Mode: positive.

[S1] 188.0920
strong (>30%): 83.0494 [C5H7O+] 84.0446 85.0286 111.0442 [C6H7O2+ (C2H7NO2 lost)] 128.0708 [C6H10NO2+ (C2H4O2 lost)] 170.0814 [C8H12NO3+ (H2O lost)]
medium (5-30%): 82.0654 [C5H8N+] 86.0602 [C4H8NO+] 110.0602 [C6H8NO+ (C2H6O3 lost)] 126.0551 129.0547 [C6H9O3+ (C2H5NO lost)] 146.0814 [C6H12NO3+ (C2H2O lost)] 152.0710 188.0919 [C8H14NO4+ (precursor)]
Interpretation: C8H13NO4, [M+H]+: Alaremycin 2 or an isomer (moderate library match). CC(=O)NC(C)C(=O)CCC(=O)O. Belongs to Keto acids and derivatives. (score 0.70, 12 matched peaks). Retention 0.9 min.

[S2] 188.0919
strong (>30%): 111.0442 [C6H7O2+ (C2H7NO2 lost)] 128.0708 [C6H10NO2+ (C2H4O2 lost)]
medium (5-30%): 82.0654 [C5H8N+] 83.0494 [C5H7O+] 84.0447 86.0602 [C4H8NO+] 96.0445 110.0603 [C6H8NO+ (C2H6O3 lost)] 114.0552 126.0552 146.0814 [C6H12NO3+ (C2H2O lost)] 156.0657 170.0814 [C8H12NO3+ (H2O lost)] 188.0922 [C8H14NO4+ (precursor)]
Interpretation: Level 3: C8H13NO4 | [M+H]+ | Alaremycin 2 or isomer | O=C(O)CCC(=O)C(C)NC(C)=O. Belongs to Organic acids and derivatives / Keto acids and derivatives. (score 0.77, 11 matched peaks). Retention 1.3 min.

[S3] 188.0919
strong (>30%): 111.0442 [C6H7O2+ (C2H7NO2 lost)] 128.0708 [C6H10NO2+ (C2H4O2 lost)] 146.0814 [C6H12NO3+ (C2H2O lost)]
medium (5-30%): 82.0654 [C5H8N+] 83.0493 [C5H7O+] 84.0446 86.0602 [C4H8NO+] 96.0445 110.0601 [C6H8NO+ (C2H6O3 lost)] 114.0551 126.0551 156.0657 170.0814 [C8H12NO3+ (H2O lost)] 188.0919 [C8H14NO4+ (precursor)]
Interpretation: Tentative: Alaremycin 2 (C8H13NO4, [M+H]+), CC(=O)NC(C)C(=O)CCC(=O)O, or a close isomer. (Organic acids and derivatives / Keto acids and derivatives). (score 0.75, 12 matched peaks). Retention 1.4 min.

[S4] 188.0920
strong (>30%): 128.0708 [C6H10NO2+ (C2H4O2 lost)] 146.0814 [C6H12NO3+ (C2H2O lost)]
medium (5-30%): 83.0494 [C5H7O+] 84.0446 86.0602 [C4H8NO+] 96.0445 110.0602 [C6H8NO+ (C2H6O3 lost)] 111.0442 [C6H7O2+ (C2H7NO2 lost)] 114.0552 126.0552 156.0658 170.0815 [C8H12NO3+ (H2O lost)] 188.0920 [C8H14NO4+ (precursor)]
weak (<5%): 152.0707
Interpretation: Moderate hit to Alaremycin 2, CC(=O)NC(C)C(=O)CCC(=O)O; C8H13NO4 as [M+H]+. The formula is firmer than the structure. Compound class: Organic acids and derivatives / Keto acids and derivatives. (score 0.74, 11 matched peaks). Retention 1.4 min.

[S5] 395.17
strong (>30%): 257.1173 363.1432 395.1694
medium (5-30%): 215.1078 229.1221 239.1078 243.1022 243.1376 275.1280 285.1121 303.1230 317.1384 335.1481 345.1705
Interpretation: Not annotated. Retention 7.8 min.

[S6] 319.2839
strong (>30%): 89.0598 151.0967 [C6H15O4+]
medium (5-30%): 85.1013 [C6H13+] 107.0705 [C4H11O3+] 133.0860
Interpretation: Level 2: Triethylene Glycol Monododecyl Ether | C18H38O4 | [M+H]+ | CCCCCCCCCCCCOCCOCCOCCO Chain isomers are possible. Retention 10.9 min.

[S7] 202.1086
strong (>30%): 161.0825 [C8H9N4+ (C2H3N lost)]
medium (5-30%): 93.0447 120.0558 [C6H6N3+ (C4H6N2 lost)] 179.0930 202.1090 [C10H12N5+ (precursor)]
weak (<5%): 79.0294 [C4H3N2+] 119.0605 121.0638 134.0718 [C7H8N3+ (C3H4N2 lost)]
Interpretation: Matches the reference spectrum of Zeatin. Formula C10H13N5O, ion [M+H-H2O]+, structure CC(=CCNc1ncnc2[nH]cnc12)CO. Compound class: Organoheterocyclic compounds / Imidazopyrimidines. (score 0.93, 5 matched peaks). Retention 12.0 min.

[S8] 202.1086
strong (>30%): 161.0825 [C8H9N4+ (C2H3N lost)]
medium (5-30%): 93.0449 [C5H5N2+] 120.0557 [C6H6N3+ (C4H6N2 lost)] 179.0930 202.1089 [C10H12N5+ (precursor)]
weak (<5%): 79.0292 [C4H3N2+] 95.0604 119.0608 121.0639 132.9683 134.0718
Interpretation: Zeatin, C10H13N5O, [M+H-H2O]+, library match (level 2). SMILES CC(=CCNc1ncnc2[nH]cnc12)CO. Class: Organoheterocyclic compounds > Imidazopyrimidines. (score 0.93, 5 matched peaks). Retention 12.4 min.

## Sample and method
Source given for the study: environmental samples
MS platform: Q Exactive
Extract: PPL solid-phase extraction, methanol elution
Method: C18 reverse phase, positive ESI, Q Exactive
Material: seawater dissolved organic matter
Dataset: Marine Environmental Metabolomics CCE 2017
